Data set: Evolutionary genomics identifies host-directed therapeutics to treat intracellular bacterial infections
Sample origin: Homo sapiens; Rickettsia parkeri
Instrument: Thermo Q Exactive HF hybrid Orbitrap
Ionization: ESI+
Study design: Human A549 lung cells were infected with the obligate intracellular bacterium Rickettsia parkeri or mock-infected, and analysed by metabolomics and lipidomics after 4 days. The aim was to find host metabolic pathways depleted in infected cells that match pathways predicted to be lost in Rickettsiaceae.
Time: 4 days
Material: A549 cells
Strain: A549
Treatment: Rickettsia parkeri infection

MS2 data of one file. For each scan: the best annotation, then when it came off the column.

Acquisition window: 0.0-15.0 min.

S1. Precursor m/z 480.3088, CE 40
55.0551   5 C4H7+
60.0817   24 C3H10N+
62.0609   7 C2H8NO+
69.0708   7 C5H9+
71.0738   14
83.0864   4
86.0972   92 C5H12N+
98.9849   11 H4O4P+
104.1076   100 C5H14NO+
125.0002   66 C2H6O4P+
181.0264   17 C5H10O5P+
184.0737   45 C5H15NO4P+
240.0997   10
339.2897   28
Composition C23H47NO7P+; not identified further. Likely class: Glycerophospholipids. Eluted at 1.7 min.

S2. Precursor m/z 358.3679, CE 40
57.0709   8 C4H9+
70.0660   10
71.0865   2 C5H11+
85.1019   1 C6H13+
88.0765   14
102.0920   3
106.0870   6
192.2261   1
301.7730   1
301.8113   1
340.3580   7
358.3683   100 precursor
Composition C22H48NO2+; not identified further. Eluted at 2.4 min.

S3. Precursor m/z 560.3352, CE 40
58.9283   7
66.0796   8
67.0552   25 C5H7+
79.0552   15 C6H7+
81.0706   19 C6H9+
93.0708   21 C7H9+
95.0863   9 C7H11+
301.7823   26
301.8177   10
419.3169   100 C26H43O4+ (loss of C2H8NO4P)
Composition C28H51NO8P+; not identified further. Likely class: Glycerophospholipids. Eluted at 2.4 min.

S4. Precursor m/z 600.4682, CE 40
57.0708   38 C4H9+
71.0863   32 C5H11+
87.0441   16
89.0605   100 C4H9O2+
101.1274   17
133.0864   67 C6H13O3+
177.1118   16
257.2501   20 C16H33O2+
301.7818   30
346.9271   20
358.7058   18
C30H62O10, [M+NH4]+: Polidocanol or an isomer (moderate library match). CCCCCCCCCCCCOCCOCCOCCOCCOCCOCCOCCOCCOCCO The spectrum does not place double bonds or branches. Compound class: Organooxygen compounds. Eluted at 1.9 min.

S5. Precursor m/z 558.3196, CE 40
55.0557   6
67.0555   21 C5H7+
79.0554   17 C6H7+
81.0710   19 C6H9+
91.0554   19 C7H7+
93.0707   10 C7H9+
95.0864   11 C7H11+
105.0709   8 C8H9+
107.0870   8 C8H11+
119.0856   6 C9H11+
131.0868   6 C10H11+
301.7816   8
301.8145   7
417.3015   100 C26H41O4+ (loss of C2H8NO4P)
Composition C28H49NO8P+; not identified further. Likely class: Glycerophospholipids. Eluted at 1.8 min.

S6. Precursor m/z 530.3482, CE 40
57.0708   12 C4H9+
69.0709   5 C5H9+
81.0708   5 C6H9+
85.0656   8 C5H9O+
91.0549   19 C7H7+
111.0812   6 C7H11O+
127.0761   6 C7H11O2+
133.1014   100 C10H13+
149.0963   24 C10H13O+
153.0919   6 C9H13O2+
171.1018   19 C9H15O3+
189.1122   20
337.2000   8
485.2898   6
C31H48NO6+; most likely C31H44O6 as [M+NH4]+. No structure assigned. Likely class: Benzene and substituted derivatives. Eluted at 2.0 min.

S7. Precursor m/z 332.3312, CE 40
58.0661   35 C3H8N+
60.0454   2
83.0803   2
83.0851   1
91.0550   97 C7H7+
240.2693   24 C16H34N+ (loss of C7H8)
259.1902   2
301.8104   2
332.3317   100 precursor
Composition C23H42N+; not identified further. Likely class: Benzene and substituted derivatives. Eluted at 1.5 min.

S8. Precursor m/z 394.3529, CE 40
89.0604   65
113.0605   19 C6H9O2+
133.0868   21
195.1234   100 C8H19O5+ (loss of C13H29N)
197.9435   12
294.0749   13
301.7740   17
301.8059   27
319.0537   15
C21H48NO5+; most likely C21H44O5 as [M+NH4]+. No structure assigned. Likely class: Organooxygen compounds. Eluted at 2.2 min.
Chance of each structure for C21H44O5 [M+NH4]+: 2-[2-[2-(2-tridecoxyethoxy)ethoxy]ethoxy]ethanol, CCCCCCCCCCCCCOCCOCCOCCOCCO, p=0.13 | 2-[2-[2-(2-tridecan-7-yloxyethoxy)ethoxy]ethoxy]ethanol, CCCCCCC(CCCCCC)OCCOCCOCCOCCO, p=0.06 | CCCCCCCCCCCC(C)OCCOCCOCCOCCO (in silico), p=0.04 | other, p=0.77

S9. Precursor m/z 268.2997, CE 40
55.0553   5 C4H7+
57.0708   3 C4H9+
58.0661   3 C3H8N+
69.0709   6 C5H9+ (loss of C13H29N)
71.0500   1
83.0862   3 C6H11+ (loss of C12H27N)
252.1895   1
268.3002   100 precursor
Composition C18H38N+; not identified further. Likely class: Organonitrogen compounds. Eluted at 1.8 min.
Chance of each structure for C18H37N [M+H]+: N,N-dimethylhexadec-4-en-1-amine, CCCCCCCCCCCC=CCCCN(C)C, p=0.13 | other, p=0.87

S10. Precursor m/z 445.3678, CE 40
55.0553   10 C4H7+
60.0114   5
64.9784   5
69.0710   17 C5H9+
95.0865   8 C7H11+
149.0970   9 C10H13O+
163.1126   13 C11H15O+
165.0913   100 C10H13O2+
175.1123   8 C12H15O+
177.0921   10 C11H13O2+
205.1236   7 C13H17O2+
301.8098   7
427.3610   10 C29H47O2+ (loss of H2O)
445.3667   13 precursor
Composition C29H49O3+; not identified further. Likely class: Prenol lipids. Eluted at 2.9 min.

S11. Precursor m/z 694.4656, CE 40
60.0818   4 C3H10N+
86.0973   24 C5H12N+
125.0003   16 C2H6O4P+
143.0462   4
184.0737   100 C5H15NO4P+
301.7997   6
694.4671   7 precursor
Lipid PC 27:1;O2 (C35H69NO10P, [M]+); chains and positions are not fixed. Eluted at 2.9 min.

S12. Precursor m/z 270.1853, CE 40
57.0345   35 C3H5O+
58.9337   2
144.0808   7 C10H10N+ (loss of C8H14O)
172.1125   13 C12H14N+ (loss of C6H10O)
183.1060   3
186.1281   7 C13H16N+ (loss of C5H8O)
212.1441   12 C15H18N+ (loss of C3H6O)
214.1596   100 C15H20N+ (loss of C3H4O)
270.1860   46 precursor
C18H24NO+; most likely C18H23NO as [M+H]+. No structure assigned. Eluted at 1.4 min.

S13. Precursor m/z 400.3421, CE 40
57.0345   3
57.0709   2
60.0818   10 C3H10N+
71.0863   1
85.0292   100 C4H5O2+
88.1128   1
95.0863   1
144.1025   2
301.7928   2
341.2699   5 C20H37O4+ (loss of C3H9N)
400.3424   54 precursor
Composition C23H46NO4+; not identified further. Likely class: Fatty Acyls. Eluted at 1.6 min.

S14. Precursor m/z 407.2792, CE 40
55.0551   4
57.0708   8 C4H9+
69.0708   32 C5H9+
71.0864   10 C5H11+
85.0668   3
89.0599   2
104.8909   3
111.1172   8 C8H15+
129.1283   9 C8H17O+
132.8842   3
133.0868   3
149.0237   100 C8H5O3+
167.0346   7 C8H7O4+
C24H39O5+; most likely C24H38O5 as [M+H]+. No structure assigned. Likely class: Benzene and substituted derivatives. Eluted at 1.9 min.

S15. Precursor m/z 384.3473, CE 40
52.0399   11
55.0554   16 C4H7+
58.0661   100 C3H8N+
81.0705   13 C6H9+
103.0763   21 C5H11O2+
115.0205   12
147.9176   11
166.8180   14
294.0917   12
301.8020   23
303.3042   14
338.3427   29
384.3477   69 precursor
Composition C23H46NO3+; not identified further. Eluted at 2.6 min.

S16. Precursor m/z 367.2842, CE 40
55.0552   33 C4H7+
57.0344   8 C3H5O+
57.0708   10 C4H9+
67.0552   20 C5H7+
69.0708   37 C5H9+
79.0550   7 C6H7+
81.0708   22 C6H9+
83.0864   21 C6H11+
93.0706   12 C7H9+
95.0863   20 C7H11+
97.1018   10 C7H13+
109.1018   8 C8H13+
121.1015   9 C9H13+
367.2851   100 precursor
Composition C22H39O4+; not identified further. May be an in-source fragment. Eluted at 1.8 min.

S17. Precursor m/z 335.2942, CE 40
55.0552   17 C4H7+
57.0709   17 C4H9+
67.0552   87 C5H7+
69.0708   23 C5H9+
79.0552   11 C6H7+
81.0707   100 C6H9+
83.0863   14 C6H11+
95.0862   68 C7H11+
97.1020   15 C7H13+
109.1017   31 C8H13+
123.1174   13 C9H15+
301.7834   16
317.2840   13
335.2950   65 precursor
Composition C22H39O2+; not identified further. Likely class: Fatty Acyls. Eluted at 2.1 min.

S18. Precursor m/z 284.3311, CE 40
55.0551   1 C4H7+
57.0709   5 C4H9+
60.0454   1
60.0817   17 C3H10N+
67.0552   1
71.0809   1
71.0864   2 C5H11+
81.0708   1
83.0868   1 C6H11+
95.0861   2
97.1023   1 C7H13+ (loss of C12H29N)
266.2855   1
276.8412   1
284.3315   100 precursor
C19H42N+; most likely C19H42N as [M]+. No structure assigned. Likely class: Organonitrogen compounds. Eluted at 1.7 min.
Chance of each structure for C19H42N [M]+: cetrimonium, CCCCCCCCCCCCCCCC[N+](C)(C)C, p=0.17 | other, p=0.83

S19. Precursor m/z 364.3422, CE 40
57.0708   32 C4H9+
66.0253   16
71.0866   34 C5H11+
80.9487   20
88.1131   39
89.0606   100
90.8815   15
100.8513   15
151.0969   80 C6H15O4+
288.1797   16
301.8101   19
347.3144   20
Composition C20H46NO4+; not identified further. Likely class: Organooxygen compounds. Eluted at 2.9 min.

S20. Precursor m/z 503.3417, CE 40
57.0709   4 C4H9+
81.0456   12 C4H5N2+
85.0658   3
91.0551   6 C7H7+
111.0811   3
122.0717   100 C6H8N3+
126.0376   12 C6H8NS+
133.1015   22 C10H13+
134.1048   11
149.0962   7 C10H13O+
150.0999   5
171.1016   5
189.1120   4
382.2780   12
C28H47N4O2S+; most likely C28H47N4O2S as [M]+. No structure assigned. Likely class: Diazines. Eluted at 2.0 min.
Chance of each structure for C28H47N4O2S [M]+: CCCCCCCCCCCCCCCC(=O)OCCc1sc[n+](Cc2cnc(C)nc2N)c1C (in silico), p=0.12 | CCCCCCCCCCCCCCCC(=O)Nc1nc(C)ncc1C[n+]1csc(CCO)c1C (in silico), p=0.05 | other, p=0.83

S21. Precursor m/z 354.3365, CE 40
55.0552   17 C4H7+
57.0708   17 C4H9+
59.0501   38 C3H7O+
67.0552   10 C5H7+
69.0708   18 C5H9+
71.0865   7 C5H11+
81.0707   15 C6H9+
83.0863   16 C6H11+
87.0450   14 C4H7O2+
95.0863   13 C7H11+
97.1019   13 C7H13+
103.0760   100 C5H11O2+
109.1016   6 C8H13+
319.2993   9
Composition C22H44NO2+; not identified further. Eluted at 2.7 min.

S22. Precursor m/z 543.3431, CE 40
59.0613   100 C2H7N2+
301.8024   2
Composition C31H47N2O6+; not identified further. This ion alone may not settle the call. Eluted at 2.0 min.

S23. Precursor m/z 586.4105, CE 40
57.0709   5 C4H9+
85.1019   28 C6H13+
91.0553   2
102.1284   100 C6H16N+
133.1016   11 C10H13+
149.0968   2
156.9900   2
189.1126   3
217.2673   2
301.8043   2
Precursor ion composition C35H56NO6+; no structure assigned. Eluted at 2.0 min.

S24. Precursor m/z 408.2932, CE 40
67.0553   15 C5H7+
69.0709   23 C5H9+
79.0551   11 C6H7+
81.0707   100 C6H9+
93.0706   22 C7H9+
95.0863   42 C7H11+
107.0862   19 C8H11+
109.1019   21 C8H13+
119.0166   11 C4H7O2S+
121.1016   29 C9H13+
123.1172   13 C9H15+
135.1175   13 C10H15+
136.0429   48 C4H10NO2S+
149.1327   19 C11H17+
C24H42NO2S+; most likely C24H41NO2S as [M+H]+. No structure assigned. Likely class: Prenol lipids. Eluted at 2.6 min.
Chance of each structure for C24H41NO2S [M+H]+: COC(=O)C(N)CSCC=C(C)CCC=C(C)CCC=C(C)CCC=C(C)C, p=0.37 | COC(=O)C(CS)NCC=C(C)CCC=C(C)CCC=C(C)CCC=C(C)C, p=0.04 | COC(=O)C(N)CSC(C=C(C)CCC=C(C)C)CC=C(C)CCC=C(C)C, p=0.03 | other, p=0.56

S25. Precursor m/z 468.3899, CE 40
51.9328   7
57.0708   25 C4H9+
71.0864   22 C5H11+
89.0605   100
133.0860   42
177.1127   21
216.2331   9 C13H30NO+
283.1757   34
301.7934   20
451.3619   24
C24H54NO7+; most likely C24H50O7 as [M+NH4]+. No structure assigned. Likely class: Organooxygen compounds. Eluted at 2.0 min.
Chance of each structure for C24H50O7 [M+NH4]+: Hexaethylene glycol monododecyl ether, CCCCCCCCCCCCOCCOCCOCCOCCOCCOCCO, p=0.55 | other, p=0.45

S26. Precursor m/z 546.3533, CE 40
57.0708   5 C4H9+
60.0820   3
71.0740   3
71.0867   3
86.0974   17 C5H12N+
104.1077   100 C5H14NO+
146.9825   11 C2H5NaO4P+
184.0741   3
301.7798   3
301.8101   3
341.3065   6 C21H41O3+
404.8873   3
487.2808   42
546.3544   30 precursor
Composition C26H54NNaO7P+; not identified further. Likely class: Glycerophospholipids. Eluted at 2.3 min.

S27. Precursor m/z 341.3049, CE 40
55.0552   4 C4H7+
57.0345   6 C3H5O+
57.0708   36 C4H9+
67.0551   7 C5H7+
69.0707   5 C5H9+
71.0865   19 C5H11+
81.0706   7 C6H9+
83.0864   5 C6H11+
85.1019   10 C6H13+
95.0863   11 C7H11+
109.1018   4 C8H13+
154.1227   11
171.1493   5
341.3057   100 precursor
Lipid MG 18:0 (C21H42O4, [M+H-H2O]+); chains and positions are not fixed. Eluted at 2.4 min.

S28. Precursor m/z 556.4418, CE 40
57.0709   42 C4H9+
71.0865   19 C5H11+
85.1021   27 C6H13+
86.0972   13
87.0455   12 C4H7O2+
89.0605   100 C4H9O2+
104.1075   63
133.0869   48 C6H13O3+
177.1128   23 C8H17O4+
184.0756   15
218.9560   11
301.7798   35
318.7307   12
371.2285   16
Composition C28H62NO9+; not identified further. Likely class: Organooxygen compounds. Eluted at 2.0 min.

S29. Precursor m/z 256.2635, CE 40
55.9419   7
67.0550   13 C5H7+ (loss of C11H27NO)
69.0710   13 C5H9+ (loss of C11H25NO)
76.0157   7
95.0865   11 C7H11+ (loss of C9H23NO)
225.1302   7
256.2641   100 precursor
Composition C16H34NO+; not identified further. Eluted at 1.4 min.
